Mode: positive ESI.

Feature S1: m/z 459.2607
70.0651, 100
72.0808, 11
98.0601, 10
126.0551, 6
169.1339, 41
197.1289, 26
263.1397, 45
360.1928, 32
C24H35N4O5+; most likely C24H34N4O5 as [M+H]+. No structure assigned. Class: Polypeptides. Observed at 4.2 min.
Candidates for C24H34N4O5 [M+H]+, with the chance of each: CC(C)C(N)C(=O)N1CCCC1C(=O)N1CCCC1C(=O)NC(Cc1ccccc1)C(=O)O (in silico) 0.22; none of these 0.78

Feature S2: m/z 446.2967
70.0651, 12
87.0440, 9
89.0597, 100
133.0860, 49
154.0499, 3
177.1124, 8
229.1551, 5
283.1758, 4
C19H44NO10+; most likely C19H40O10 as [M+NH4]+. No structure assigned. Class: Organooxygen compounds. Observed at 4.0 min.
Candidates for C19H40O10 [M+NH4]+, with the chance of each: nonaethylene glycol monomethyl ether, COCCOCCOCCOCCOCCOCCOCCOCCOCCO 0.30; OCCOCCOCCCOCCOCCOCCOCCOCCOCCO (in silico) 0.03; none of these 0.67

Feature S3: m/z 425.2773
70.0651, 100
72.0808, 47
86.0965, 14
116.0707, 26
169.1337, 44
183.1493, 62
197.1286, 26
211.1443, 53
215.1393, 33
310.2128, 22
C21H37N4O5+; most likely C21H36N4O5 as [M+H]+. No structure assigned. Observed at 3.9 min.
Candidates for C21H36N4O5 [M+H]+, with the chance of each: CC(C)CC(N)C(=O)N1CCCC1C(=O)NC(C(=O)N1CCCC1C(=O)O)C(C)C (in silico) 0.11; CCC(C)C(N)C(=O)N1CCCC1C(=O)NC(C(=O)N1CCCC1C(=O)O)C(C)C (in silico) 0.03; none of these 0.86

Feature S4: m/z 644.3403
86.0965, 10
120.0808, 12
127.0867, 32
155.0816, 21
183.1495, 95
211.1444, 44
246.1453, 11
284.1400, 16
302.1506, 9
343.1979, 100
C31H46N7O8+; most likely C31H45N7O8 as [M+H]+. No structure assigned. Class: Polypeptides. Observed at 4.3 min.

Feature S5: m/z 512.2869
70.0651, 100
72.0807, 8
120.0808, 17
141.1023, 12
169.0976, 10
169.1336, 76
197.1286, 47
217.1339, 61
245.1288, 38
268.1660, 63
C27H38N5O5+; most likely C27H37N5O5 as [M+H]+. No structure assigned. Class: Carboxylic acids and derivatives. Observed at 4.0 min.
Candidates for C27H37N5O5 [M+H]+, with the chance of each: CC1NC(=O)C(C(C)C)NC(=O)C2CCCN2C(=O)C(Cc2ccccc2)NC(=O)C2CCCN2C1=O (in silico) 0.15; none of these 0.85

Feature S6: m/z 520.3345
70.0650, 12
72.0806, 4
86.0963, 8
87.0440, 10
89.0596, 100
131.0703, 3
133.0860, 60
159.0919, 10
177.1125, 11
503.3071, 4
Composition C22H50NO12+; not identified further. Class: Organooxygen compounds. Observed at 4.0 min.

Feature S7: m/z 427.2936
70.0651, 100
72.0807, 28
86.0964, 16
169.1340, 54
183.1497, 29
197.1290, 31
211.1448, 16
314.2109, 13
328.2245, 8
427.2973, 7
C21H39N4O5+; most likely C21H38N4O5 as [M+H]+. No structure assigned. Observed at 4.1 min.

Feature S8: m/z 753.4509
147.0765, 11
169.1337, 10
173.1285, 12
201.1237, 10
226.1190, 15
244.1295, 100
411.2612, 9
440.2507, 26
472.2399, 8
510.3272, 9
C35H61N8O10+; most likely C35H60N8O10 as [M+H]+. No structure assigned. Class: Polypeptides. Observed at 4.2 min.

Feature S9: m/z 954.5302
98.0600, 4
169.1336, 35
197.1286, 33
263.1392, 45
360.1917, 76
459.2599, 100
Unknown. Observed at 4.2 min.

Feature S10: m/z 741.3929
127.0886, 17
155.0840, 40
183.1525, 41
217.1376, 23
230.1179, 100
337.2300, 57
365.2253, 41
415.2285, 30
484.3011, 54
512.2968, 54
C36H53N8O9+; most likely C36H52N8O9 as [M+H]+. No structure assigned. Observed at 4.3 min.
Candidates for C36H52N8O9 [M+H]+, with the chance of each: CCC(C)C(NC(=O)C1CCCN1C(=O)CNC(=O)C1CCCN1C(=O)C(N)Cc1ccccc1)C(=O)N1CCCC1C(=O)NC(CC(N)=O)C(=O)O 0.48; none of these 0.52

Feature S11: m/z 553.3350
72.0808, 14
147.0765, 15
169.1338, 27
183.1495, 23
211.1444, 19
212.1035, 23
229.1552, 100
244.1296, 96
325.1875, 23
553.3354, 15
C26H45N6O7+; most likely C26H44N6O7 as [M+H]+. No structure assigned. Class: Polypeptides. Observed at 4.1 min.

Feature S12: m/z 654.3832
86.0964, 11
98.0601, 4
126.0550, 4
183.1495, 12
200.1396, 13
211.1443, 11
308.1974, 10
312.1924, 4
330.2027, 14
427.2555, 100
C30H52N7O9+; most likely C30H51N7O9 as [M+H]+. No structure assigned. Class: Polypeptides. Observed at 4.0 min.
Candidates for C30H51N7O9 [M+H]+, with the chance of each: CCC(C)C(NC(=O)C(N)CC(N)=O)C(=O)N1CCCC1C(=O)N1CCCC1C(=O)NC(CC(C)C)C(=O)NC(C(=O)O)C(C)O 0.52; CC(C)CC(NC(=O)C1CCCN1C(=O)C1CCCN1C(=O)C(CC(C)C)NC(=O)C(N)CC(N)=O)C(=O)NC(C(=O)O)C(C)O 0.06; CCC(C)C(NC(=O)C1CCCN1C(=O)C1CCCN1C(=O)C(NC(=O)C(N)CC(N)=O)C(C)CC)C(=O)NC(C(=O)O)C(C)O (in silico) 0.03; none of these 0.39

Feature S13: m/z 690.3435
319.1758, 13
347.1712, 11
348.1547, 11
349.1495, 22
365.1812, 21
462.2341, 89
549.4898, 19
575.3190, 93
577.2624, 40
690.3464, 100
C30H49N7NaO10+; most likely C30H49N7O10 as [M+Na]+. No structure assigned. Observed at 4.2 min.

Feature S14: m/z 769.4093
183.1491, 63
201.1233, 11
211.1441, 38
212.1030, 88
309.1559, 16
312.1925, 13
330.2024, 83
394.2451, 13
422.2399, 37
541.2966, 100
C34H57N8O12+; most likely C34H56N8O12 as [M+H]+. No structure assigned. Observed at 4.0 min.

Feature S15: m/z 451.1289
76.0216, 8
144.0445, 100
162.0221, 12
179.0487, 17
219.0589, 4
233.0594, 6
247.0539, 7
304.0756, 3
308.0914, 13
C19H23N4O7S+; most likely C19H22N4O7S as [M+H]+. No structure assigned. Class: Carboxylic acids and derivatives. Observed at 4.0 min.
Candidates for C19H22N4O7S [M+H]+, with the chance of each: NC(CCC(=O)NC(CSC(=O)c1c[nH]c2ccccc12)C(=O)NCC(=O)O)C(=O)O (in silico) 0.12; O=C(O)CNC(=O)C(CS)NC(=O)CCC(NC(=O)c1c[nH]c2ccccc12)C(=O)O (in silico) 0.08; none of these 0.80

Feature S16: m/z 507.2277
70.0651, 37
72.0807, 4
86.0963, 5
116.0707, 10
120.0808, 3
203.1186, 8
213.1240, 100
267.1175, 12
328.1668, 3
C24H35N4O6S+; most likely C24H34N4O6S as [M+H]+. No structure assigned. Class: Polypeptides. Observed at 4.0 min.
Candidates for C24H34N4O6S [M+H]+, with the chance of each: CS(=O)CCC(N)C(=O)NC(Cc1ccccc1)C(=O)N1CCCC1C(=O)N1CCCC1C(=O)O (in silico) 0.15; none of these 0.85

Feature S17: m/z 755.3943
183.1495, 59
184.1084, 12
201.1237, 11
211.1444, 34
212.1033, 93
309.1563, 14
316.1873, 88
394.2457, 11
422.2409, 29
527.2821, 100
C33H55N8O12+; most likely C33H54N8O12 as [M+H]+. No structure assigned. Observed at 3.9 min.

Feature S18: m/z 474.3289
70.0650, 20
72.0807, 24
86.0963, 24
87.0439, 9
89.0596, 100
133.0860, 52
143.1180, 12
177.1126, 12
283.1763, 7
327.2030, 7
Composition C21H48NO10+; not identified further. Class: Organooxygen compounds. Observed at 4.0 min.

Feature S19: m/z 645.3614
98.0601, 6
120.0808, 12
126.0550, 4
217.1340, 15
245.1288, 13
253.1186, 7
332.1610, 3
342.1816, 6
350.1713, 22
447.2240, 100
C32H49N6O8+; most likely C32H48N6O8 as [M+H]+. No structure assigned. Class: Polypeptides. Observed at 4.2 min.
Candidates for C32H48N6O8 [M+H]+, with the chance of each: CC(C)C(N)C(=O)NC(C(=O)N1CCCC1C(=O)N1CCCC1C(=O)NC(Cc1ccccc1)C(=O)NC(CO)C(=O)O)C(C)C (in silico) 0.09; CCC(N)C(=O)NC(C(=O)N1CCCC1C(=O)N1CCCC1C(=O)NC(Cc1ccccc1)C(=O)NC(CO)C(=O)O)C(C)CC (in silico) 0.05; none of these 0.86

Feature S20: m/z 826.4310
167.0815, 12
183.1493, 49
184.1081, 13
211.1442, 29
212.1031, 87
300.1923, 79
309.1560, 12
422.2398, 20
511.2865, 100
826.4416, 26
C36H60N9O13+; most likely C36H59N9O13 as [M+H]+. No structure assigned. Observed at 4.1 min.

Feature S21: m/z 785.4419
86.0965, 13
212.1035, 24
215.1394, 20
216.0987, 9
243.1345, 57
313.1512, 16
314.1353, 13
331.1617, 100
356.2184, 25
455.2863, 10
C35H61N8O12+; most likely C35H60N8O12 as [M+H]+. No structure assigned. Observed at 4.1 min.

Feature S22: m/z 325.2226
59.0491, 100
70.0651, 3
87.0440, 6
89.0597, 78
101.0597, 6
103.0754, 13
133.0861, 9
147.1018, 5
C15H33O7+; most likely C15H32O7 as [M+H]+. No structure assigned. Class: Organooxygen compounds. Observed at 4.3 min.
Candidates for C15H32O7 [M+H]+, with the chance of each: OCCCOCCCOCCCOCCOCCOCCO (in silico) 0.06; CCOCCOCCOCCOCCOCCOCCOC 0.05; COCCOCCCOCCOCCOCCOCCOC (in silico) 0.03; none of these 0.86

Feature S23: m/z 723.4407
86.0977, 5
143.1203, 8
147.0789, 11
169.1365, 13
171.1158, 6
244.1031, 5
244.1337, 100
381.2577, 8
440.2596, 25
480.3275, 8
C34H59N8O9+; most likely C34H58N8O9 as [M+H]+. No structure assigned. Observed at 4.2 min.

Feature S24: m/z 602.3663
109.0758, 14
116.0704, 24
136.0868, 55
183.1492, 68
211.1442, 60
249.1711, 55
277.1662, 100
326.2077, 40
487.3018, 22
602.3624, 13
C30H48N7O6+; most likely C30H47N7O6 as [M+H]+. No structure assigned. Class: Polypeptides. Observed at 4.3 min.

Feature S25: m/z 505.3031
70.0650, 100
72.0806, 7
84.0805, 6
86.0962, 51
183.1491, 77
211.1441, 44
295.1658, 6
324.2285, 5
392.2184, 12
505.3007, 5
C26H41N4O6+; most likely C26H40N4O6 as [M+H]+. No structure assigned. Class: Polypeptides. Observed at 4.1 min.

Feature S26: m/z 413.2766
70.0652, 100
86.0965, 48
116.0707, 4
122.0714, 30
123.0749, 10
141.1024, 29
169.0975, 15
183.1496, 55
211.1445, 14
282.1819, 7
C20H37N4O5+; most likely C20H36N4O5 as [M+H]+. No structure assigned. Class: Polypeptides. Observed at 4.1 min.

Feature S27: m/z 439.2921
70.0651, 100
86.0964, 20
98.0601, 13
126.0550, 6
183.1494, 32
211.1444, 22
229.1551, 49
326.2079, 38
C22H39N4O5+; most likely C22H38N4O5 as [M+H]+. No structure assigned. Class: Polypeptides. Observed at 4.2 min.
Candidates for C22H38N4O5 [M+H]+, with the chance of each: CC(C)CC(N)C(=O)N1CCCC1C(=O)N1CCCC1C(=O)NC(CC(C)C)C(=O)O 0.04; CCC(C)C(NC(=O)C1CCCN1C(=O)C1CCCN1C(=O)C(N)CC(C)C)C(=O)O (in silico) 0.04; CCC(C)C(N)C(=O)N1CCCC1C(=O)N1CCCC1C(=O)NC(C(=O)O)C(C)CC (in silico) 0.03; CCC(C)C(N)C(=O)N1CCCC1C(=O)N1CCCC1C(=O)NC(CC(C)C)C(=O)O (in silico) 0.03; none of these 0.86

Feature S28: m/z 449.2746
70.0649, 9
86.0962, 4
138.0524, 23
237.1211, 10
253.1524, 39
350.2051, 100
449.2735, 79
C21H38N4NaO5+; most likely C21H38N4O5 as [M+Na]+. No structure assigned. Observed at 3.9 min.
Candidates for C21H38N4O5 [M+Na]+, with the chance of each: CCC(C)C(NC(=O)C(N)C(C)C)C(=O)N1CCCC1C(=O)NC(C(=O)O)C(C)C (in silico) 0.06; CCC(C)C(N)C(=O)NC(C(=O)N1CCCC1C(=O)NC(C(=O)O)C(C)C)C(C)C (in silico) 0.04; CC(C)CC(NC(=O)C(N)C(C)C)C(=O)N1CCCC1C(=O)NC(C(=O)O)C(C)C 0.04; none of these 0.86

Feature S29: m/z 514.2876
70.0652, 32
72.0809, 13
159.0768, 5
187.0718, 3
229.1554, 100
Composition C23H40N5O8+; not identified further. Observed at 3.9 min.

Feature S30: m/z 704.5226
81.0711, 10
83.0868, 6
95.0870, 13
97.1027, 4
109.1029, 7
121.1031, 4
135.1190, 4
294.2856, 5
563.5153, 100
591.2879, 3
Composition C38H75NO8P+; not identified further. Class: Glycerophospholipids. Observed at 4.3 min.

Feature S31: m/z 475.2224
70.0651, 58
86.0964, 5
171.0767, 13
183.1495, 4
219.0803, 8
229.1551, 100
Composition C20H35N4O7S+; not identified further. Observed at 3.9 min.

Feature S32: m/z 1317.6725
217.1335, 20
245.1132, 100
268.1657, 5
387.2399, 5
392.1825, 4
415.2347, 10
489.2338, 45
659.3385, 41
Composition C64H93N12O18+; not identified further. Observed at 4.0 min.
Candidates for C32H46N6O9 [2M+H]+, with the chance of each: CC(NC(=O)C(N)C(C)C)C(=O)N1CCCC1C(=O)NC(Cc1ccccc1)C(=O)N1CCCC1C(=O)NC(CCC(=O)O)C(=O)O 0.30; none of these 0.70

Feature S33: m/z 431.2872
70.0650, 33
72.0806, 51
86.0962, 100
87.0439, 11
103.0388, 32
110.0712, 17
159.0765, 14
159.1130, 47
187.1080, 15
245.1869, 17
C20H39N4O6+; most likely C20H38N4O6 as [M+H]+. No structure assigned. Observed at 4.3 min.

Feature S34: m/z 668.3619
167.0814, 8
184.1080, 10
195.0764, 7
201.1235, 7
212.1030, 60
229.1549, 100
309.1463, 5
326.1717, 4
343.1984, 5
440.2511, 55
C30H50N7O10+; most likely C30H49N7O10 as [M+H]+. No structure assigned. Class: Peptidomimetics. Observed at 4.2 min.

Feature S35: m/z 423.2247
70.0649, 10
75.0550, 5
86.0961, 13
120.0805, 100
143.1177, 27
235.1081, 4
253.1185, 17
C20H31N4O6+; most likely C20H30N4O6 as [M+H]+. No structure assigned. Class: Polypeptides. Observed at 4.0 min.
Candidates for C20H30N4O6 [M+H]+, with the chance of each: CCC(C)C(NC(=O)CN)C(=O)NC(Cc1ccccc1)C(=O)NC(CO)C(=O)O (in silico) 0.24; none of these 0.76

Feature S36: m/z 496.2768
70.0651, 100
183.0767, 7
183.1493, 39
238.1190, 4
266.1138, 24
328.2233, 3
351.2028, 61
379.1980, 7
C23H38N5O7+; most likely C23H37N5O7 as [M+H]+. No structure assigned. Class: Polypeptides. Observed at 4.2 min.
Candidates for C23H37N5O7 [M+H]+, with the chance of each: CCC(C)C(NC(=O)C1CCCN1C(=O)CNC(=O)C1CCC(=O)N1)C(=O)NC(C(=O)O)C(C)C (in silico) 0.08; CC(C)CC(NC(=O)C1CCCN1C(=O)CNC(=O)C1CCC(=O)N1)C(=O)NC(C(=O)O)C(C)C (in silico) 0.06; none of these 0.86

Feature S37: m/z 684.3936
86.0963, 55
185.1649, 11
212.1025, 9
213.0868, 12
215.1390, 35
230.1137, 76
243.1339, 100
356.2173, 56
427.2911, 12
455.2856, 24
C31H54N7O10+; most likely C31H53N7O10 as [M+H]+. No structure assigned. Class: Carboxylic acids and derivatives. Observed at 4.2 min.

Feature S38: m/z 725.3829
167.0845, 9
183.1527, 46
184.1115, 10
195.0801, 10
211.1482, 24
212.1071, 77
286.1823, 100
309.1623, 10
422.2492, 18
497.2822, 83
C32H53N8O11+; most likely C32H52N8O11 as [M+H]+. No structure assigned. Class: Polypeptides. Observed at 4.1 min.

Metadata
Source: Escherichia coli
Instrument: Orbitrap ID-X
Run details: method: Orbitrap ID-X LC-MS/MS; extract: XAD resin
Study: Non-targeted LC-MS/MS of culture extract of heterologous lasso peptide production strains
